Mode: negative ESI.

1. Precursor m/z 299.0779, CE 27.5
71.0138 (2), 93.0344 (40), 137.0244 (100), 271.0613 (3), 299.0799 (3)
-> Likely formula C13H16O8 ([M-H]-, ion C13H15O8-). Likely class: Organooxygen compounds. (p = 1.00).
Peaks:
- 93.0344 C6H5O-
- 137.0244 C7H5O3-
- 299.0799 precursor
Possible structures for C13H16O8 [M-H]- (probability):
- 0.15 Benzoic acid + 1O, O-Hex, O=C(O)c1ccc(OC2OC(CO)C(O)C(O)C2O)cc1
- 0.85 none of these

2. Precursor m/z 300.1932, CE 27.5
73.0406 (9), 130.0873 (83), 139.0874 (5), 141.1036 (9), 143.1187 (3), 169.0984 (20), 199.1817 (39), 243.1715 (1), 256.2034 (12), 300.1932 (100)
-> The ion is C14H26N3O4-. (p = 1.00).
Peaks:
- 73.0406 C2H5N2O-
- 130.0873 C6H12NO2-
- 139.0874 C7H11N2O-
- 141.1036 C7H13N2O-
- 169.0984 C8H13N2O2-
- 199.1817 C11H23N2O-
- 256.2034 C13H26N3O2- (CO2 lost)
- 300.1932 precursor

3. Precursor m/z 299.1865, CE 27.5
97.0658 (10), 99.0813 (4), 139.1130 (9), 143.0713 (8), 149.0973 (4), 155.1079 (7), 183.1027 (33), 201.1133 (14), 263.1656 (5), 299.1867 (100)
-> The ion is C16H27O5-. Likely class: Fatty Acyls. (p = 1.00).
Peaks:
- 97.0658 C6H9O-
- 99.0813 C6H11O-
- 139.1130 C9H15O-
- 143.0713 C7H11O3-
- 149.0973 C10H13O-
- 155.1079 C9H15O2-
- 183.1027 C10H15O3-
- 201.1133 C10H17O4- (C6H10O lost)
- 263.1656 C16H23O3- (2 H2O lost)
- 299.1867 precursor

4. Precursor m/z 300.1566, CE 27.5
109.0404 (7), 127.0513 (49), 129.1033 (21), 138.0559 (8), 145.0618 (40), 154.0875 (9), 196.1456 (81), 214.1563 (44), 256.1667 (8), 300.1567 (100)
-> Likely formula C13H23N3O5 ([M-H]-, ion C13H22N3O5-). Likely class: Carboxylic acids and derivatives. (p = 1.00).
Peaks:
- 109.0404 C5H5N2O-
- 127.0513 C5H7N2O2-
- 129.1033 C6H13N2O-
- 138.0559 C7H8NO2-
- 145.0618 C5H9N2O3-
- 154.0875 C8H12NO2-
- 196.1456 C10H18N3O-
- 214.1563 C10H20N3O2- (C3H2O3 lost)
- 256.1667 C12H22N3O3- (CO2 lost)
- 300.1567 precursor

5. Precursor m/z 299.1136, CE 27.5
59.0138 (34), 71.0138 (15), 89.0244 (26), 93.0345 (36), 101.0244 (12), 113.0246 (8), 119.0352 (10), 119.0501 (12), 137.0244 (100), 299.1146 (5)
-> [M-H]- of C14H20O7. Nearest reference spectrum Salidroside, C1(OCCc2ccc(O)cc2)OC(CO)C(O)C(O)C1O; the fit is partial, so an isomer is as likely. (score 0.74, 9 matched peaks).
Peaks:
- 59.0138 C2H3O2-
- 71.0138 C3H3O2-
- 89.0244 C3H5O3-
- 101.0244 C4H5O3-
- 113.0246 C5H5O3-
- 119.0352 C4H7O4-
- 119.0501 C8H7O-
- 137.0244 C7H5O3-
- 299.1146 precursor

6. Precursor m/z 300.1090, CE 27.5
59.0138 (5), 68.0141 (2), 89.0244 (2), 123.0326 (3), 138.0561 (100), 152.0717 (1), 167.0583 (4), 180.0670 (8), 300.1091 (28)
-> Likely formula C13H19NO7 ([M-H]-, ion C13H18NO7-). (p = 0.99).
Peaks:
- 59.0138 C2H3O2-
- 138.0561 C7H8NO2-
- 180.0670 C9H10NO3-
- 300.1091 precursor
Possible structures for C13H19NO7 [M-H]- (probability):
- 0.33 CCC1=C(C)C(=O)N(C2OC(CO)C(O)C(O)C2O)C1=O
- 0.67 none of these

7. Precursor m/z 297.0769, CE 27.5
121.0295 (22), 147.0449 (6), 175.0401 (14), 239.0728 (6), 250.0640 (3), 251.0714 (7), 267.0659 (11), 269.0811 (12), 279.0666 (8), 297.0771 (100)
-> The ion is C17H13O5-. (p = 1.00).
Peaks:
- 121.0295 C7H5O2-
- 147.0449 C9H7O2-
- 175.0401 C10H7O3-
- 250.0640 C16H10O3-•
- 251.0714 C16H11O3- (CH2O2 lost)
- 267.0659 C16H11O4- (CH2O lost)
- 279.0666 C17H11O4- (H2O lost)
- 297.0771 precursor

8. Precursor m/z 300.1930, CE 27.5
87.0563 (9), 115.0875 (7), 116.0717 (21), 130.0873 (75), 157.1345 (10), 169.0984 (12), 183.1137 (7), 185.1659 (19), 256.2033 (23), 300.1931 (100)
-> Likely formula C14H27N3O4 ([M-H]-, ion C14H26N3O4-). (p = 0.98).
Peaks:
- 87.0563 C3H7N2O-
- 115.0875 C5H11N2O-
- 116.0717 C5H10NO2-
- 130.0873 C6H12NO2-
- 157.1345 C8H17N2O-
- 169.0984 C8H13N2O2-
- 183.1137 C9H15N2O2-
- 185.1659 C10H21N2O-
- 256.2033 C13H26N3O2- (CO2 lost)
- 300.1931 precursor
Possible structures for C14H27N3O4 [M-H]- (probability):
- 0.23 Ala-Val-Leu, CC(C)CC(NC(=O)C(NC(=O)C(C)N)C(C)C)C(=O)O
- 0.17 Ala-Val-Ile, CCC(C)C(NC(=O)C(NC(=O)C(C)N)C(C)C)C(=O)O
- 0.60 none of these

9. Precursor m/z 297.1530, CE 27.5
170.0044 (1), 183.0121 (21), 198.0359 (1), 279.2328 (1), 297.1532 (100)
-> Likely formula C16H26O3S ([M-H]-, ion C16H25O3S-). Likely class: Benzene and substituted derivatives. (p = 0.99).
Peaks:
- 183.0121 C8H7O3S-
- 297.1532 precursor
Possible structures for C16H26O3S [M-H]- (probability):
- 0.19 4-decan-3-ylbenzenesulfonic acid, CCCCCCCC(CC)c1ccc(S(=O)(=O)O)cc1
- 0.07 4-decan-2-ylbenzenesulfonic acid, CCCCCCCCC(C)c1ccc(S(=O)(=O)O)cc1
- 0.05 4-decylbenzenesulfonic acid, CCCCCCCCCCc1ccc(S(=O)(=O)O)cc1
- 0.04 4-decan-5-ylbenzenesulfonic acid, CCCCCC(CCCC)c1ccc(S(=O)(=O)O)cc1
- 0.04 C10-LAS, CCCCCCC(CCC)c1ccc(S(=O)(=O)O)cc1
- 0.61 none of these

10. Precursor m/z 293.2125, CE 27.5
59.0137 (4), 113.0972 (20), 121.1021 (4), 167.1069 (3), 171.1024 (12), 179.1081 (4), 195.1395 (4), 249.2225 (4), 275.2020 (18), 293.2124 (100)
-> Level 3: C18H30O3 | [M-H]- | FA 18:3;O or isomer. The places of the oxygens and of any double bond are not determined. Class: fatty acid. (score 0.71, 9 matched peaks).
Peaks:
- 59.0137 C2H3O2-
- 113.0972 C7H13O-
- 179.1081 C11H15O2-
- 195.1395 C12H19O2- (C6H10O lost)
- 249.2225 C17H29O- (CO2 lost)
- 275.2020 C18H27O2- (H2O lost)
- 293.2124 precursor

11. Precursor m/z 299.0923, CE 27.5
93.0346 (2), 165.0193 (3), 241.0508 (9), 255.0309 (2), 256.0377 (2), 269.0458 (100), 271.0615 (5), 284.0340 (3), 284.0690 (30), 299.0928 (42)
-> Likely formula C17H16O5 ([M-H]-, ion C17H15O5-). (p = 0.96).
Peaks:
- 241.0508 C14H9O4- (C3H6O lost)
- 269.0458 C15H9O5- (C2H6 lost)
- 271.0615 C15H11O5- (C2H4 lost)
- 284.0690 C16H12O5-•
- 299.0928 precursor

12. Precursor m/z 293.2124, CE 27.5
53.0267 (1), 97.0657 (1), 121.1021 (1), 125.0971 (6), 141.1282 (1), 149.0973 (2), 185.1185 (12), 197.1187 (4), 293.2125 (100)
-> C18H30O3, [M-H]-: FA 18:3;O or an isomer (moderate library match). Compound class: fatty acid. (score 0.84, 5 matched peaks).
Peaks:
- 125.0971 C8H13O-
- 141.1282 C9H17O-
- 149.0973 C10H13O-
- 185.1185 C10H17O3-
- 197.1187 C11H17O3- (C7H12 lost)
- 293.2125 precursor

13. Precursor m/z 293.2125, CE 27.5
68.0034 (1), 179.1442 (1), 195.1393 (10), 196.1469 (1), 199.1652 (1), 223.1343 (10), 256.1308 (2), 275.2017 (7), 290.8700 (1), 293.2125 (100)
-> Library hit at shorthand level: FA 18:3;O | C18H30O3 | [M-H]-. Belongs to fatty acid. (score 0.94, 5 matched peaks).
Peaks:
- 179.1442 C12H19O-
- 195.1393 C12H19O2- (C6H10O lost)
- 223.1343 C13H19O3- (C5H10 lost)
- 275.2017 C18H27O2- (H2O lost)
- 293.2125 precursor

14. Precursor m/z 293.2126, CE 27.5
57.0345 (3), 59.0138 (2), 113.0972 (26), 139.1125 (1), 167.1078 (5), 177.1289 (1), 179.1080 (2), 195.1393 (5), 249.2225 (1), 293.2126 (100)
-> Lipid FA 18:3;O (C18H30O3, [M-H]-), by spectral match. Belongs to fatty acid.
Peaks:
- 57.0345 C3H5O-
- 59.0138 C2H3O2-
- 113.0972 C7H13O-
- 139.1125 C9H15O-
- 167.1078 C10H15O2-
- 177.1289 C12H17O-
- 179.1080 C11H15O2-
- 195.1393 C12H19O2- (C6H10O lost)
- 249.2225 C17H29O- (CO2 lost)
- 293.2126 precursor

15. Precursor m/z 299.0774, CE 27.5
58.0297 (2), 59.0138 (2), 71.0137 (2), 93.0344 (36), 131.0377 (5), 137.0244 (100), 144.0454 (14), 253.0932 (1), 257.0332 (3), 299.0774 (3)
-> Likely formula C13H16O8 ([M-H]-, ion C13H15O8-). Likely class: Organooxygen compounds. (p = 0.97).
Peaks:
- 93.0344 C6H5O-
- 137.0244 C7H5O3-
- 299.0774 precursor
Possible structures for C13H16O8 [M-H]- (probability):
- 0.15 Benzoic acid + 1O, O-Hex, O=C(O)c1ccc(OC2OC(CO)C(O)C(O)C2O)cc1
- 0.85 none of these

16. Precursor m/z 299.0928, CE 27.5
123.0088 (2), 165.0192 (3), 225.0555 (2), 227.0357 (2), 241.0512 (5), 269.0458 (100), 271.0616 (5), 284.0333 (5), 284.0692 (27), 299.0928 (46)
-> Likely formula C17H16O5 ([M-H]-, ion C17H15O5-). (p = 0.96).
Peaks:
- 241.0512 C14H9O4- (C3H6O lost)
- 269.0458 C15H9O5- (C2H6 lost)
- 271.0616 C15H11O5- (C2H4 lost)
- 284.0692 C16H12O5-•
- 299.0928 precursor

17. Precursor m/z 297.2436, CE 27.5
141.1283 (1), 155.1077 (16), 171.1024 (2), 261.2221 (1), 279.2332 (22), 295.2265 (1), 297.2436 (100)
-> The ion is C18H33O3-. Likely class: Fatty Acyls. (p = 1.00).
Peaks:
- 155.1077 C9H15O2-
- 171.1024 C9H15O3-
- 279.2332 C18H31O2- (H2O lost)
- 297.2436 precursor

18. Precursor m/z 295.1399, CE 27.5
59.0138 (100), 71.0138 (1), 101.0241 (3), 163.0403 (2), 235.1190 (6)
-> The ion is C12H23O8-. (p = 1.00).
Peaks:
- 59.0138 C2H3O2-
- 235.1190 C10H19O6- (C2H4O2 lost)

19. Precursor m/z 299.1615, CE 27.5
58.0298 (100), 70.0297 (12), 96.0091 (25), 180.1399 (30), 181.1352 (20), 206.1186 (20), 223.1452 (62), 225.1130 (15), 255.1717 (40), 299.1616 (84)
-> Likely formula C14H24N2O5 ([M-H]-, ion C14H23N2O5-). (p = 0.97).
Peaks:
- 58.0298 C2H4NO-
- 70.0297 C3H4NO-
- 96.0091 C4H2NO2-
- 180.1399 C11H18NO-
- 181.1352 C10H17N2O-
- 206.1186 C12H16NO2- (C2H7NO3 lost)
- 223.1452 C12H19N2O2- (C2H4O3 lost)
- 225.1130 C12H17O4- (C2H6N2O lost)
- 255.1717 C13H23N2O3- (CO2 lost)
- 299.1616 precursor
Possible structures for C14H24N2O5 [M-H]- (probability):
- 0.06 COC(=O)C1CC(C(=O)O)NC1C(CC(C)C)NC(C)=O
- 0.05 COC(=O)C1(NC(=O)C(N)CC(=O)O)CCCCCCC1
- 0.05 COC(=O)C(CC1CCCCC1)NC(=O)C(N)CC(=O)O
- 0.04 COC(=O)C(NC(=O)C(N)CC(=O)O)=C(C)CC(C)(C)C
- 0.80 none of these

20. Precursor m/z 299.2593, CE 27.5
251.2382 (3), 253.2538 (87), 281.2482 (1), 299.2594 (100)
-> The ion is C18H35O3-. Likely class: Fatty Acyls. (p = 1.00).
Peaks:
- 253.2538 C17H33O- (CH2O2 lost)
- 299.2594 precursor

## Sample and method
Study organism: Astragalus membranaceus
Acquired on: Q Exactive
Study: Reference metabolome of Astragalus membranaceus, several tissues, redundant spectra removed
